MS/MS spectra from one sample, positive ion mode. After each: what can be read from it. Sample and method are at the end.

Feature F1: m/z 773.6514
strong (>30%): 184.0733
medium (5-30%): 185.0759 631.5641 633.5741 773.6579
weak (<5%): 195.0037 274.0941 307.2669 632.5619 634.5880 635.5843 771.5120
Fragments are those of a sphingomyelin. Mass fits SM 39:1;O2, C44H89N2O6P, as [M+H]+. Elutes at 9.3 min.

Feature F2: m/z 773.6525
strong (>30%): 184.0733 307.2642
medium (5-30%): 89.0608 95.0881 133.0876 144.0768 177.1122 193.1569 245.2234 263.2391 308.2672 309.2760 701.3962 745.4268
Fragments are those of a sphingomyelin. Mass fits SM 39:1;O2, C44H89N2O6P, as [M+H]+. Elutes at 10.9 min.

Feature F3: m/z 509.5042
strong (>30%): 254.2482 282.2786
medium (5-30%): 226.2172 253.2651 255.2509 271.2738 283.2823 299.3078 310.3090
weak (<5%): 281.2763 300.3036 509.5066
Assigned ions: 310.3090 C20H40NO+, 282.2786 C18H36NO+, 271.2738 C16H35N2O+, 254.2482 C16H32NO+, 253.2651 C16H33N2+, 226.2172 C14H28NO+. C32H65N2O2+; most likely C32H64N2O2 as [M+H]+. No structure assigned. Elutes at 11.1 min.
Structure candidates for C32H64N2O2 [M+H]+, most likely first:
N-[2-(tetradecanoylamino)ethyl]hexadecanamide, CCCCCCCCCCCCCCCC(=O)NCCNC(=O)CCCCCCCCCCCCC 0.50
something else 0.50

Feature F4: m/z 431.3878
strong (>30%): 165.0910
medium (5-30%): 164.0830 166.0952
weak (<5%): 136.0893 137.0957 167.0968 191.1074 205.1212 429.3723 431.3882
[M+H]+ of C29H50O2: alpha-Tocopherol, Cc1c(C)c2c(c(C)c1O)CCC(C)(CCCC(C)CCCC(C)CCCC(C)C)O2, or an isomer much like it. Elutes at 13.6 min.
Structure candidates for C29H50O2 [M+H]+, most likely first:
alpha-Tocopherol, Cc1c(C)c2c(c(C)c1O)CCC(C)(CCCC(C)CCCC(C)CCCC(C)C)O2 0.13
something else 0.87

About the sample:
Acquired on: maXis
Run type: blank
Method: no injection blank
Dataset: GFOP - Food - Plate15 grain
MassIVE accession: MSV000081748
